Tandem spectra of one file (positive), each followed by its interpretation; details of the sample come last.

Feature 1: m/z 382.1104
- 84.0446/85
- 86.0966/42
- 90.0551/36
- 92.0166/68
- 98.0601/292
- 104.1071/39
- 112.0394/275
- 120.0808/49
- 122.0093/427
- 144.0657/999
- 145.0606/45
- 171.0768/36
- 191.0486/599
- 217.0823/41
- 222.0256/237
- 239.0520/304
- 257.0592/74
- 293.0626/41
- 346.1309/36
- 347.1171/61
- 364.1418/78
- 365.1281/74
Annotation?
C13H24N3O6S2+; most likely C13H23N3O6S2 as [M+H]+. No structure assigned. Likely class: Carboxylic acids and derivatives. Eluted at 182 s.
Fragment ions: m/z 84.0446 C4H6NO+; m/z 86.0966 C5H12N+; m/z 92.0166 C2H6NOS+; m/z 98.0601 C5H8NO+; m/z 112.0394 C5H6NO2+; m/z 120.0808 C8H10N+; m/z 144.0657 C6H10NO3+; m/z 145.0606 C5H9N2O3+; m/z 191.0486 C6H11N2O3S+; m/z 222.0256 C7H12NO3S2+; m/z 239.0520 C7H15N2O3S2+; m/z 257.0592 C10H13N2O4S+; m/z 293.0626 C10H17N2O4S2+ loss of C3H7NO2

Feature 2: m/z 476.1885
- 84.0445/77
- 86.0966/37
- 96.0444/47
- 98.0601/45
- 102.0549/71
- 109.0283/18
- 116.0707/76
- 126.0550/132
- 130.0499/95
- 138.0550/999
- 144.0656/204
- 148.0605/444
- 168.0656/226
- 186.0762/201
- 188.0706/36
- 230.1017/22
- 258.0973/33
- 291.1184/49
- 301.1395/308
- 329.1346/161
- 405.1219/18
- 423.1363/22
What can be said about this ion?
[M+H]+, C19H29N3O11, O=C(NC(CCC(=O)O)C(=O)O)C(C)NC(=O)C(C)OC1C(O)C2COC(O2)C1NC(C)=O, (anNAM)-Ae [level 2]. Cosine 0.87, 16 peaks. Eluted at 160 s.
Fragment ions: m/z 98.0601 C5H8NO+; m/z 102.0549 C4H8NO2+; m/z 116.0707 C5H10NO2+; m/z 126.0550 C6H8NO2+; m/z 130.0499 C5H8NO3+; m/z 138.0550 C7H8NO2+; m/z 144.0656 C6H10NO3+; m/z 148.0605 C5H10NO4+ from *NC(CCC(=O)O)C(=O)O; m/z 168.0656 C8H10NO3+; m/z 186.0762 C8H12NO4+ from *C1C(O)C2COC(O2)C1NC(C)=O; m/z 230.1017 C10H16NO5+ from *C(C)OC1C(O)C2COC(O2)C1NC(C)=O; m/z 258.0973 C11H16NO6+ from *C(=O)C(C)OC1C(O)C2COC(O2)C1NC(C)=O; m/z 301.1395 C13H21N2O6+ from *C(C)NC(=O)C(C)OC1C(O)C2COC(O2)C1NC(C)=O; m/z 329.1346 C14H21N2O7+ from *C(=O)C(C)NC(=O)C(C)OC1C(O)C2COC(O2)C1NC(C)=O

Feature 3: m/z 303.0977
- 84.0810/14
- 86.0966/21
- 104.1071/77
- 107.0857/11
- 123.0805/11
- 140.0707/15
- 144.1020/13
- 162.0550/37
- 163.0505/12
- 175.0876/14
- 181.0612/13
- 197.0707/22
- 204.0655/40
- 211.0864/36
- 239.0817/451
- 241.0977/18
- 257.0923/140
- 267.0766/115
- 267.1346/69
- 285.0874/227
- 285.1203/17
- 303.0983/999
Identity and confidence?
The ion is C15H15N2O5+. Eluted at 176 s.
Fragment ions: m/z 162.0550 C9H8NO2+; m/z 197.0707 C12H9N2O+; m/z 204.0655 C11H10NO3+ loss of C4H5NO2; m/z 211.0864 C13H11N2O+ loss of C2H4O4; m/z 239.0817 C14H11N2O2+ loss of CH2O2 + H2O; m/z 257.0923 C14H13N2O3+ loss of CH2O2; m/z 267.0766 C15H11N2O3+ loss of 2 H2O; m/z 285.0874 C15H13N2O4+ loss of H2O; m/z 303.0983 C15H15N2O5+ precursor

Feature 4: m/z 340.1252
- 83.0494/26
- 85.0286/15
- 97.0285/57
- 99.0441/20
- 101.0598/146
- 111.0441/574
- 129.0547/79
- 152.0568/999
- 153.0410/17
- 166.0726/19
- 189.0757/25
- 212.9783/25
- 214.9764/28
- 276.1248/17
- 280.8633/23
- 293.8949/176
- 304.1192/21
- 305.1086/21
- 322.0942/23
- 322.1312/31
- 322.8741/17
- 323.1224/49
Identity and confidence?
C13H18N5O6+; most likely C13H17N5O6 as [M+H]+. No structure assigned. Eluted at 168 s.
Fragment ions: m/z 97.0285 C5H5O2+; m/z 101.0598 C5H9O2+; m/z 111.0441 C6H7O2+; m/z 129.0547 C6H9O3+; m/z 152.0568 C5H6N5O+
Possible structures for C13H17N5O6 [M+H]+ (probability): 6% COC1C(O)C(COC(C)=O)OC1n1cnc2c(=O)nc(N)[nH]c21 (in silico); 4% COC1C(O)C(CO)OC1n1cnc2c(=O)[nH]c(NC(C)=O)nc21; 4% COC1OC2C(C(C)O)OC(n3cnc4c(=O)[nH]c(N)nc43)C2O1; 86% none of these

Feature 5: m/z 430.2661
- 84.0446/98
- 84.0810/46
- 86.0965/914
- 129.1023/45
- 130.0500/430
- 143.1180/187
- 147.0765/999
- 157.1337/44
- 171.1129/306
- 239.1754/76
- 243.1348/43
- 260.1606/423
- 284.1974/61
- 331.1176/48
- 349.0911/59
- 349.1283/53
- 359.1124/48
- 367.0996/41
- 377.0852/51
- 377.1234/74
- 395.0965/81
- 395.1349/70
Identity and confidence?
C19H36N5O6+; most likely C19H35N5O6 as [M+H]+. No structure assigned. Eluted at 156 s.
Fragment ions: m/z 84.0446 C4H6NO+; m/z 84.0810 C5H10N+; m/z 86.0965 C5H12N+; m/z 129.1023 C6H13N2O+; m/z 130.0500 C5H8NO3+; m/z 143.1180 C7H15N2O+; m/z 147.0765 C5H11N2O3+; m/z 157.1337 C8H17N2O+; m/z 171.1129 C8H15N2O2+; m/z 239.1754 C13H23N2O2+; m/z 243.1348 C11H19N2O4+; m/z 260.1606 C11H22N3O4+; m/z 284.1974 C14H26N3O3+

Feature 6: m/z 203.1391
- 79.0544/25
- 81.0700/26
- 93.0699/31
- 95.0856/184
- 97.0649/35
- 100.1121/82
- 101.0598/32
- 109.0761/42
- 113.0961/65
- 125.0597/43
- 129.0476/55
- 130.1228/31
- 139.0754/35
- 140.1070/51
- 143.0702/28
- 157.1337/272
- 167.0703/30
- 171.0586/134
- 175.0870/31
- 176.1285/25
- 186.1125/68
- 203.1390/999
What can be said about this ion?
The ion is C9H19N2O3+. Eluted at 174 s.
Fragment ions: m/z 79.0544 C6H7+; m/z 81.0700 C6H9+; m/z 93.0699 C7H9+; m/z 95.0856 C7H11+; m/z 97.0649 C6H9O+; m/z 100.1121 C6H14N+; m/z 101.0598 C5H9O2+; m/z 109.0761 C6H9N2+ loss of C3H10O3; m/z 113.0961 C7H13O+ loss of C2H6N2O2; m/z 125.0597 C7H9O2+ loss of C2H10N2O; m/z 130.1228 C7H16NO+ loss of C2H3NO2; m/z 139.0754 C8H11O2+ loss of CH8N2O; m/z 140.1070 C8H14NO+ loss of CH5NO2; m/z 143.0702 C7H11O3+ loss of C2H8N2; m/z 157.1337 C8H17N2O+ loss of CH2O2; m/z 176.1285 C8H18NO3+ loss of HCN; m/z 186.1125 C9H16NO3+ loss of NH3; m/z 203.1390 C9H19N2O3+ precursor

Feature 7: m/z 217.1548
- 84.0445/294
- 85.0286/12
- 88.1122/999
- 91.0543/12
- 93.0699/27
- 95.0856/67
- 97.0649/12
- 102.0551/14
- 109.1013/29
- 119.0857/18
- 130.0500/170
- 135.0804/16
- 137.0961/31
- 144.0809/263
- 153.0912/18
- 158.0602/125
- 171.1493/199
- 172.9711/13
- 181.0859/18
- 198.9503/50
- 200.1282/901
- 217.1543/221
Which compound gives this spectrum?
C10H21N2O3+; most likely C10H20N2O3 as [M+H]+. No structure assigned. Likely class: Carboxylic acids and derivatives. Eluted at 192 s.
Fragment ions: m/z 84.0445 C4H6NO+; m/z 88.1122 C5H14N+; m/z 95.0856 C7H11+; m/z 130.0500 C5H8NO3+ loss of C5H13N; m/z 171.1493 C9H19N2O+ loss of CH2O2; m/z 200.1282 C10H18NO3+ loss of NH3; m/z 217.1543 C10H21N2O3+ precursor
Possible structures for C10H20N2O3 [M+H]+ (probability): 17% 2-amino-5-oxo-5-(pentylamino)pentanoic acid, CCCCCNC(=O)CCC(N)C(=O)O; 8% CC(C)CCNC(=O)CCC(N)C(=O)O (in silico); 5% 2-amino-5-(2-methylbutylamino)-5-oxopentanoic acid, CCC(C)CNC(=O)CCC(N)C(=O)O (in silico); 70% none of these

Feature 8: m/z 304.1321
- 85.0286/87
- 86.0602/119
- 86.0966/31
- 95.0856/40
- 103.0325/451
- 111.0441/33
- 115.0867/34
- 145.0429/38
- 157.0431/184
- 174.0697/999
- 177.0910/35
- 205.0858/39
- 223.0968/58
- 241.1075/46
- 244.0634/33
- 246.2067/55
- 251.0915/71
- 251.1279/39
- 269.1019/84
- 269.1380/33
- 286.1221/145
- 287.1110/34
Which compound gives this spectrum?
C12H22N3O4S+; most likely C12H21N3O4S as [M+H]+. No structure assigned. Eluted at 193 s.
Fragment ions: m/z 85.0286 C4H5O2+; m/z 86.0602 C4H8NO+; m/z 103.0325 C3H7N2S+; m/z 157.0431 C6H9N2OS+; m/z 174.0697 C6H12N3OS+; m/z 286.1221 C12H20N3O3S+ loss of H2O

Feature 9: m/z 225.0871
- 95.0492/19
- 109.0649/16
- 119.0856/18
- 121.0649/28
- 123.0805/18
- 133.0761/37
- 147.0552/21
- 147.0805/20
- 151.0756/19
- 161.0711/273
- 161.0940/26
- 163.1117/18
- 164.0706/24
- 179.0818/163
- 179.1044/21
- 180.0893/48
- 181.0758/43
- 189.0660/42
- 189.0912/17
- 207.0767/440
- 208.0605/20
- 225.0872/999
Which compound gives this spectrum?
C10H13N2O4+; most likely C10H12N2O4 as [M+H]+. No structure assigned. Eluted at 189 s.
Fragment ions: m/z 95.0492 C6H7O+; m/z 119.0856 C9H11+; m/z 121.0649 C8H9O+; m/z 123.0805 C8H11O+; m/z 133.0761 C8H9N2+ loss of C2H4O4; m/z 147.0552 C8H7N2O+ loss of C2H6O3; m/z 151.0756 C9H11O2+ loss of CH2N2O2; m/z 161.0711 C9H9N2O+ loss of CH2O2 + H2O; m/z 164.0706 C9H10NO2+ loss of CH3NO2; m/z 179.0818 C9H11N2O2+ loss of CH2O2; m/z 180.0893 C9H12N2O2+•; m/z 189.0660 C10H9N2O2+ loss of 2 H2O; m/z 207.0767 C10H11N2O3+ loss of H2O; m/z 208.0605 C10H10NO4+ loss of NH3; m/z 225.0872 C10H13N2O4+ precursor

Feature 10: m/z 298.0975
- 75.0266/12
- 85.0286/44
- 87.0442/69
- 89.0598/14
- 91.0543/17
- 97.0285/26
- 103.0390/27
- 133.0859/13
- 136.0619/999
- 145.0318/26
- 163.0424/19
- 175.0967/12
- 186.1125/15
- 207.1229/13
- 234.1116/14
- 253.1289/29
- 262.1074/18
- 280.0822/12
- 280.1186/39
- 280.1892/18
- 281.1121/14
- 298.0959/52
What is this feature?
Formula C11H15N5O3S, ion [M+H]+. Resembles 5'-methylthioadenosine (CSCC1OC(n2cnc3c(N)ncnc32)C(O)C1O) but not peak for peak; possibly an isomer. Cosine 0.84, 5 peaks. Eluted at 154 s.
Fragment ions: m/z 75.0266 C3H7S+; m/z 97.0285 C5H5O2+; m/z 136.0619 C5H6N5+; m/z 145.0318 C6H9O2S+; m/z 163.0424 C6H11O3S+; m/z 298.0959 C11H16N5O3S+ precursor

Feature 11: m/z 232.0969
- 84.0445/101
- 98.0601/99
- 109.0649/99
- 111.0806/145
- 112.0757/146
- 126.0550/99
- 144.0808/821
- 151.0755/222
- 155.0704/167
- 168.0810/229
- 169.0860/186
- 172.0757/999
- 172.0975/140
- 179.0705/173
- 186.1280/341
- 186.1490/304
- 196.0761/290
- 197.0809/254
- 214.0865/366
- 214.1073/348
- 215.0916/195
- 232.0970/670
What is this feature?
The ion is C13H14NO3+. Eluted at 171 s.
Fragment ions: m/z 84.0445 C4H6NO+; m/z 98.0601 C5H8NO+; m/z 109.0649 C7H9O+; m/z 111.0806 C7H11O+; m/z 112.0757 C6H10NO+; m/z 126.0550 C6H8NO2+; m/z 144.0808 C10H10N+ loss of C3H4O3; m/z 151.0755 C9H11O2+ loss of C4H3NO; m/z 155.0704 C8H11O3+ loss of C5H3N; m/z 168.0810 C12H10N+ loss of CH2O2 + H2O; m/z 172.0757 C11H10NO+ loss of C2H4O2; m/z 179.0705 C10H11O3+ loss of C3H3N; m/z 196.0761 C13H10NO+ loss of 2 H2O; m/z 214.0865 C13H12NO2+ loss of H2O; m/z 232.0970 C13H14NO3+ precursor

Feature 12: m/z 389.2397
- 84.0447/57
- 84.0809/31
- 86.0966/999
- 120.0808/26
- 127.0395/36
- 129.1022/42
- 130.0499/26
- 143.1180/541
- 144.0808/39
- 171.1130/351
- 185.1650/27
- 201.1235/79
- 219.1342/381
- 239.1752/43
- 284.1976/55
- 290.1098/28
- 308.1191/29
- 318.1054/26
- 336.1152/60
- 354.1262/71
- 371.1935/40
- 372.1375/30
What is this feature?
C17H33N4O6+; most likely C17H32N4O6 as [M+H]+. No structure assigned. Eluted at 163 s.
Fragment ions: m/z 84.0447 C4H6NO+; m/z 86.0966 C5H12N+; m/z 129.1022 C6H13N2O+; m/z 143.1180 C7H15N2O+; m/z 171.1130 C8H15N2O2+; m/z 201.1235 C9H17N2O3+; m/z 219.1342 C9H19N2O4+; m/z 239.1752 C13H23N2O2+; m/z 284.1976 C14H26N3O3+

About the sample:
Source given for the study: environmental samples
MS platform: Q Exactive
Study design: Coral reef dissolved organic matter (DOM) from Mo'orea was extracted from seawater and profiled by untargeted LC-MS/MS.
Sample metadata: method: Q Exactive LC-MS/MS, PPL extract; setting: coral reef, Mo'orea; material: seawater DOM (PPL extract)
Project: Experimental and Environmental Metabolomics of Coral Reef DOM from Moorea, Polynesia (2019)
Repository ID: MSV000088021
